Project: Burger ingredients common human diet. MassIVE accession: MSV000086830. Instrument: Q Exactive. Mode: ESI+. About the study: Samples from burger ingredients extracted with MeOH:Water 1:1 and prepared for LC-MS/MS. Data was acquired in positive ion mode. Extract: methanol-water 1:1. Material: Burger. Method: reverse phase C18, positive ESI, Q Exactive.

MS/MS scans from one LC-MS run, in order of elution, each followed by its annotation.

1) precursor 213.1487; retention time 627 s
67.0547 (int. 681) C5H7+
69.0703 (int. 212) C5H9+
79.0546 (int. 263) C6H7+
81.0702 (int. 1000) C6H9+
83.0858 (int. 223) C6H11+
93.0701 (int. 702) C7H9+
95.0857 (int. 284) C7H11+
107.0857 (int. 410) C8H11+
121.1013 (int. 310) C9H13+ (C3H8O3 lost)
133.1014 (int. 194) C10H13+ (C2H8O3 lost)
135.1170 (int. 281) C10H15+ (C2H6O3 lost)
149.1328 (int. 767) C11H17+ (CH2O2 + H2O lost)
159.1171 (int. 327) C12H15+ (3 H2O lost)
195.1382 (int. 203) C12H19O2+ (H2O lost)
ID: The ion is C12H21O3+.

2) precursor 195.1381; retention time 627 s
67.0547 (int. 648) C5H7+
79.0545 (int. 329) C6H7+
81.0702 (int. 1000) C6H9+
91.0544 (int. 217) C7H7+
93.0701 (int. 674) C7H9+
95.0857 (int. 402) C7H11+
107.0857 (int. 305) C8H11+ (C4H8O2 lost)
112.9669 (int. 252)
133.1013 (int. 285) C10H13+ (C2H6O2 lost)
135.1169 (int. 407) C10H15+ (C2H4O2 lost)
149.1327 (int. 393) C11H17+ (CH2O2 lost)
159.1171 (int. 348) C12H15+ (2 H2O lost)
177.1276 (int. 222) C12H17O+ (H2O lost)
195.1382 (int. 499) C12H19O2+ precursor
ID: The ion is C12H19O2+.

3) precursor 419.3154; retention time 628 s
57.0705 (int. 469) C4H9+
71.0860 (int. 1000) C5H11+
85.1014 (int. 592) C6H13+
149.0236 (int. 719) C8H5O3+
ID: The ion is best explained as C26H43O4+.

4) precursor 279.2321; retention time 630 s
67.0547 (int. 386) C5H7+
69.0703 (int. 211) C5H9+
79.0546 (int. 110) C6H7+
81.0702 (int. 680) C6H9+
93.0700 (int. 221) C7H9+
95.0857 (int. 585) C7H11+
107.0856 (int. 128) C8H11+
109.1014 (int. 325) C8H13+
121.1013 (int. 193) C9H13+
123.1169 (int. 208) C9H15+
135.1169 (int. 130) C10H15+
147.1170 (int. 105) C11H15+
261.2218 (int. 291) C18H29O+ (H2O lost)
279.2322 (int. 1000) C18H31O2+ precursor
ID: The ion is C18H31O2+.

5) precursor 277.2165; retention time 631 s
67.0547 (int. 164) C5H7+
79.0545 (int. 159) C6H7+
81.0702 (int. 220) C6H9+
93.0701 (int. 336) C7H9+
95.0857 (int. 173) C7H11+
107.0856 (int. 237) C8H11+
119.0857 (int. 111) C9H11+
121.1013 (int. 181) C9H13+
133.1013 (int. 118) C10H13+
135.1170 (int. 208) C10H15+
149.1327 (int. 137) C11H17+
161.1327 (int. 109) C12H17+
259.2062 (int. 111) C18H27O+ (H2O lost)
277.2166 (int. 1000) C18H29O2+ precursor
ID: The ion is C18H29O2+.

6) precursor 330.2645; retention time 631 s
67.0547 (int. 726) C5H7+
81.0701 (int. 834) C6H9+
83.0857 (int. 331) C6H11+
93.0700 (int. 522) C7H9+
95.0856 (int. 547) C7H11+
107.0856 (int. 405) C8H11+
109.1014 (int. 693) C8H13+
121.1013 (int. 335) C9H13+
135.1169 (int. 304) C10H15+
149.1326 (int. 307) C11H17+
155.1069 (int. 503) C9H15O2+
173.1177 (int. 637) C9H17O3+
277.2166 (int. 1000) C18H29O2+ (2 H2O + NH3 lost)
295.2269 (int. 316) C18H31O3+ (H2O + NH3 lost)
ID: Likely formula C18H32O4 ([M+NH4]+, ion C18H36NO4+).

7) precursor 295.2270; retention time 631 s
67.0547 (int. 621) C5H7+
71.0859 (int. 670) C5H11+
79.0545 (int. 334) C6H7+
81.0701 (int. 633) C6H9+
83.0858 (int. 353) C6H11+
93.0700 (int. 566) C7H9+
95.0857 (int. 508) C7H11+
97.1013 (int. 471) C7H13+
99.0806 (int. 471) C6H11O+
107.0856 (int. 414) C8H11+
125.0962 (int. 441) C8H13O+
151.1119 (int. 367) C10H15O+
277.2166 (int. 1000) C18H29O2+ (H2O lost)
295.2271 (int. 397) C18H31O3+ precursor
ID: The ion is C18H31O3+.

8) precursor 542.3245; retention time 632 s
60.0813 (int. 94) C3H10N+
86.0966 (int. 205) C5H12N+
104.1071 (int. 851) C5H14NO+
125.0003 (int. 110) C2H6O4P+
184.0736 (int. 1000) C5H15NO4P+
542.3274 (int. 53) C28H49NO7P+ precursor
ID: Level 3: LPC 20:5 | C28H48NO7P | [M+H]+.

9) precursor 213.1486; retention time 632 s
67.0547 (int. 665) C5H7+
69.0703 (int. 191) C5H9+
79.0545 (int. 260) C6H7+
81.0701 (int. 1000) C6H9+
83.0858 (int. 229) C6H11+
93.0701 (int. 692) C7H9+
95.0857 (int. 273) C7H11+
107.0857 (int. 385) C8H11+
121.1013 (int. 260) C9H13+ (C3H8O3 lost)
133.1013 (int. 207) C10H13+ (C2H8O3 lost)
135.1169 (int. 242) C10H15+ (C2H6O3 lost)
149.1327 (int. 697) C11H17+ (CH2O2 + H2O lost)
159.1171 (int. 345) C12H15+ (3 H2O lost)
195.1382 (int. 192) C12H19O2+ (H2O lost)
ID: The ion is C12H21O3+.

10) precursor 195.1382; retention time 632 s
67.0547 (int. 624) C5H7+
79.0545 (int. 310) C6H7+
81.0338 (int. 218) C5H5O+
81.0701 (int. 1000) C6H9+
91.0543 (int. 223) C7H7+
93.0700 (int. 645) C7H9+
95.0856 (int. 349) C7H11+
107.0856 (int. 295) C8H11+ (C4H8O2 lost)
112.9669 (int. 203)
133.1013 (int. 277) C10H13+ (C2H6O2 lost)
135.1170 (int. 376) C10H15+ (C2H4O2 lost)
149.1327 (int. 394) C11H17+ (CH2O2 lost)
159.1171 (int. 299) C12H15+ (2 H2O lost)
195.1382 (int. 385) C12H19O2+ precursor
ID: The ion is C12H19O2+.

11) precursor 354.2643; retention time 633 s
81.0702 (int. 216) C6H9+
93.0700 (int. 148) C7H9+
95.0856 (int. 143) C7H11+
100.1122 (int. 1000) C6H14N+
142.1227 (int. 275) C8H16NO+
154.1228 (int. 978) C9H16NO+
172.1334 (int. 535) C9H18NO2+
196.1334 (int. 469) C11H18NO2+
214.1441 (int. 144) C11H20NO3+
276.2328 (int. 225) C18H30NO+ (C2H6O3 lost)
277.2171 (int. 275) C18H29O2+ (C2H7NO2 lost)
294.2429 (int. 888) C18H32NO2+ (C2H4O2 lost)
336.2542 (int. 224) C20H34NO3+ (H2O lost)
354.2657 (int. 627) C20H36NO4+ precursor
ID: The ion is C20H36NO4+.

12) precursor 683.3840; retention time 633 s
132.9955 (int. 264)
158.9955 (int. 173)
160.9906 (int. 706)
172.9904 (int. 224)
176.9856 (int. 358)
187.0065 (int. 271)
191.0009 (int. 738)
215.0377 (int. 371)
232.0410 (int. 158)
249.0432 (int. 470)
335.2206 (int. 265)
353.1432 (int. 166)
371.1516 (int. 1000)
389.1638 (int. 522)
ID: No annotation.
